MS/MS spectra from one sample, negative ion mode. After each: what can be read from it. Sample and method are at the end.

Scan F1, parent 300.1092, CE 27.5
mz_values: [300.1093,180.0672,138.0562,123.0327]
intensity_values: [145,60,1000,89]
ann: ["precursor","C9H10NO3-","C7H8NO2-",null]
Annotation: Ion C13H18NO7-, likely [M-H]- of C13H19NO7; structure open. Estimated probability 0.99.
Structure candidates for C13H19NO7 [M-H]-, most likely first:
CCC1=C(C)C(=O)N(C2OC(CO)C(O)C(O)C2O)C1=O (33%)
not listed (67%)

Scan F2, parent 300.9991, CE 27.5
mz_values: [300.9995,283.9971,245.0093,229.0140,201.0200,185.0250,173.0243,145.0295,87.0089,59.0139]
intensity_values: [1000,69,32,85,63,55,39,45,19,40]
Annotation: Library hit: Ellagic acid; C14H6O8; [M-H]-; O=c1oc2c(O)c(O)cc3c(=O)oc4c(O)c(O)cc1c4c23. Isomers are not excluded. (Tannins).

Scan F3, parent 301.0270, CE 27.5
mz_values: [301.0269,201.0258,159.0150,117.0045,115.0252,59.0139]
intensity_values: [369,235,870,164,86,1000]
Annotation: No annotation.

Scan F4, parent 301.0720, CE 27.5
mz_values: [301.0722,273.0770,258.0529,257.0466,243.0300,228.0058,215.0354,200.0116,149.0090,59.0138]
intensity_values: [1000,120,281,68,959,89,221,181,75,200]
ann: ["precursor","C15H13O5- loss of CO","C14H10O5-•","C14H9O5- loss of C2H4O","C13H7O5- loss of C3H6O",null,"C12H7O4- loss of C4H6O2",null,"C4H5O6-","C2H3O2-"]
Annotation: The ion is C16H13O6-. Estimated probability 1.00.

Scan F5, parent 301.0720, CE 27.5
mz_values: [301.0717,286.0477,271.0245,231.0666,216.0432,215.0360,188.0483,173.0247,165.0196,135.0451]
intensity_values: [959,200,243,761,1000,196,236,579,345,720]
ann: ["precursor","C15H10O6-•",null,"C13H11O4- loss of C3H2O2","C12H8O4-•","C12H7O4- loss of C4H6O2","C11H8O3-•",null,"C8H5O4-","C8H7O2-"]
Annotation: The ion is C16H13O6-. Estimated probability 1.00.

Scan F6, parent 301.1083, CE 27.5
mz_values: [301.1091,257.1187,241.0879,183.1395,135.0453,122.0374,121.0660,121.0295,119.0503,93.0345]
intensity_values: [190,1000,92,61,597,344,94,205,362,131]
ann: ["precursor","C16H17O3- loss of CO2","C15H13O3- loss of C2H4O2",null,"C8H7O2-","C7H6O2-•","C8H9O-","C7H5O2-","C8H7O-","C6H5O-"]
Annotation: Ion C17H17O5-, likely [M-H]- of C17H18O5; structure open. Estimated probability 0.99.

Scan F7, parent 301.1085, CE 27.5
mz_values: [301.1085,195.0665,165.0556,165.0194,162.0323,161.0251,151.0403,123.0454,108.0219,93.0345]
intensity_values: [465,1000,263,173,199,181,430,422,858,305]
ann: ["precursor","C10H11O4-","C9H9O3-","C8H5O4-","C9H6O3-•","C9H5O3-","C8H7O3-","C7H7O2-","C6H4O2-•","C6H5O-"]
Annotation: Ion C17H17O5-, likely [M-H]- of C17H18O5; structure open. Estimated probability 0.99.

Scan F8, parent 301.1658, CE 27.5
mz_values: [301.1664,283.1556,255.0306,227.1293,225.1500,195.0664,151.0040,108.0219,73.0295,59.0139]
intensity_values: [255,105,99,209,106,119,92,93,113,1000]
ann: ["precursor","C15H23O5- loss of H2O",null,"C12H19O4- loss of C3H6O2","C13H21O3- loss of C2H4O3",null,null,null,"C3H5O2-","C2H3O2-"]
Annotation: The ion is C15H25O6-. Estimated probability 0.98.

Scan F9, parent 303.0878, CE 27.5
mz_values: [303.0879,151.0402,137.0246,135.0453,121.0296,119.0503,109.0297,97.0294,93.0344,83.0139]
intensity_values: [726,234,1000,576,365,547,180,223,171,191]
ann: ["precursor","C8H7O3-","C7H5O3-","C8H7O2-","C7H5O2-","C8H7O-","C6H5O2-","C5H5O2-","C6H5O-","C4H3O2-"]
Annotation: The ion is C16H15O6-. Estimated probability 1.00.

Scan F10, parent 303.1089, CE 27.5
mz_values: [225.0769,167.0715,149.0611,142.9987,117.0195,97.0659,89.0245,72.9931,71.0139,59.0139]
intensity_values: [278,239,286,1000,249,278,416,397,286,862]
ann: ["C11H13O5- loss of C2H6O3","C9H11O3-","C9H9O2-","C5H3O5-","C4H5O4-","C6H9O-","C3H5O3-","C2HO3-","C3H3O2-","C2H3O2-"]
Annotation: The ion is C13H19O8-. Estimated probability 0.98.

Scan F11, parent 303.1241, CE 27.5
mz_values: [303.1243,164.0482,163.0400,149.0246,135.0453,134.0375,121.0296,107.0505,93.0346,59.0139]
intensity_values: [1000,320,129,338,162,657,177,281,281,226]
ann: ["precursor","C9H8O3-•","C9H7O3-","C8H5O3-","C8H7O2-","C8H6O2-•","C7H5O2-","C7H7O-","C6H5O-","C2H3O2-"]
Annotation: The ion is C17H19O5-. Estimated probability 0.99.

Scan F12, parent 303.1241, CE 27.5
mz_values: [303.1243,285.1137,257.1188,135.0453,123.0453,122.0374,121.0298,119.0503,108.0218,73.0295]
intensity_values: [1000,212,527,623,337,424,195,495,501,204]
ann: ["precursor","C17H17O4- loss of H2O","C16H17O3- loss of CH2O2","C8H7O2-","C7H7O2-","C7H6O2-•","C7H5O2-","C8H7O-","C6H4O2-•","C3H5O2-"]
Annotation: The ion is C17H19O5-. Estimated probability 0.99.

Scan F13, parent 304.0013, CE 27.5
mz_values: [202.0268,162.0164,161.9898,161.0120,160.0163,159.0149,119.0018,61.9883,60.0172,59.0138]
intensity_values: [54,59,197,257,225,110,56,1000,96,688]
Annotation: Unknown.

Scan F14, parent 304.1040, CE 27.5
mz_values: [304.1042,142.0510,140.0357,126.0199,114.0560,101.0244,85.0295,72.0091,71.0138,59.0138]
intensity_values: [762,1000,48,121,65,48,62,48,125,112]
ann: ["precursor","C6H8NO3-","C6H6NO3-","C5H4NO3-","C5H8NO2-","C4H5O3-","C4H5O2-","C2H2NO2-","C3H3O2-","C2H3O2-"]
Annotation: The ion is C12H18NO8-. Estimated probability 0.99.

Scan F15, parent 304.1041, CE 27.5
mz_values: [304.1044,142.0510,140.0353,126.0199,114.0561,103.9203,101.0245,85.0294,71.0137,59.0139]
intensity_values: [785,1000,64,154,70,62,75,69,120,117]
ann: ["precursor","C6H8NO3-","C6H6NO3-","C5H4NO3-","C5H8NO2-",null,"C4H5O3-","C4H5O2-","C3H3O2-","C2H3O2-"]
Annotation: Ion C12H18NO8-, likely [M-H]- of C12H19NO8; structure open. Estimated probability 0.99.

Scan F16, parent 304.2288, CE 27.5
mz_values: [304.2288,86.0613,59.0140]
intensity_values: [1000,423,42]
ann: ["precursor","C4H8NO-","C2H3O2-"]
Annotation: Ion C19H30NO2-, likely [M-H]- of C19H31NO2; structure open. Estimated probability 0.90.
Structure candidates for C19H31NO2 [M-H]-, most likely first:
3-(3,5-ditert-butyl-4-hydroxyphenyl)-N-ethylpropanamide, CCNC(=O)CCc1cc(C(C)(C)C)c(O)c(C(C)(C)C)c1 (13%)
CN(C)C(=O)CCc1cc(C(C)(C)C)c(O)c(C(C)(C)C)c1 (5%)
not listed (82%)

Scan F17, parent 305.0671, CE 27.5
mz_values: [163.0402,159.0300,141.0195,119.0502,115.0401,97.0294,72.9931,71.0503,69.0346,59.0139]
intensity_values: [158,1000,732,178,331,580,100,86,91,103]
ann: ["C9H7O3-","C6H7O5-","C6H5O4-","C8H7O-","C5H7O3-","C5H5O2-","C2HO3-","C4H7O-","C4H5O-","C2H3O2-"]
Annotation: The ion is C15H13O7-. Class: Cinnamic acids and derivatives. Estimated probability 0.99.

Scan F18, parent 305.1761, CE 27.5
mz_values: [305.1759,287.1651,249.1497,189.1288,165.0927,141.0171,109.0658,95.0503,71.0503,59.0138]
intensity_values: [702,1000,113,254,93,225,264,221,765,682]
ann: ["precursor","C18H23O3- loss of H2O","C15H21O3- loss of C3H4O","C13H17O-","C10H13O2-",null,"C7H9O-","C6H7O-","C4H7O-","C2H3O2-"]
Annotation: Ion C18H25O4-, likely [M-H]- of C18H26O4; structure open. Estimated probability 0.95.
Structure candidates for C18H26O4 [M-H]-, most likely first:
CCC(O)C=CC1C(=O)C=CC1CC=CCCCCC(=O)O (9%)
CCC(=O)C=CC1=C(CCCCCCCC(=O)O)C(=O)CC1 (in silico) (5%)
not listed (86%)

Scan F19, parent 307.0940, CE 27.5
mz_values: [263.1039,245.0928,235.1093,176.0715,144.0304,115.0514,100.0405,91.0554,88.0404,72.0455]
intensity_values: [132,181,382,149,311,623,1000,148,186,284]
ann: ["C13H15N2O4- loss of CO2","C13H13N2O3- loss of CH2O3","C12H15N2O3- loss of C2O3","C10H10NO2-","C5H6NO4-","C4H7N2O2-","C4H6NO2-","C7H7-","C3H6NO2-","C3H6NO-"]
Annotation: Ion C14H15N2O6-, likely [M-H]- of C14H16N2O6; structure open. Estimated probability 0.99.

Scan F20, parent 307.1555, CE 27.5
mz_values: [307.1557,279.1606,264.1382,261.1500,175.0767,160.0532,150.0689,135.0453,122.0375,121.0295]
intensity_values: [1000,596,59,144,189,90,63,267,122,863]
ann: ["precursor","C16H23O4- loss of CO",null,"C16H21O3- loss of CH2O2","C11H11O2-","C10H8O2-•",null,"C8H7O2-","C7H6O2-•","C7H5O2-"]
Annotation: The ion is C17H23O5-. Estimated probability 0.99.

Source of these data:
Source given for the study: Cercis glabra
Acquired on: Q Exactive
Study: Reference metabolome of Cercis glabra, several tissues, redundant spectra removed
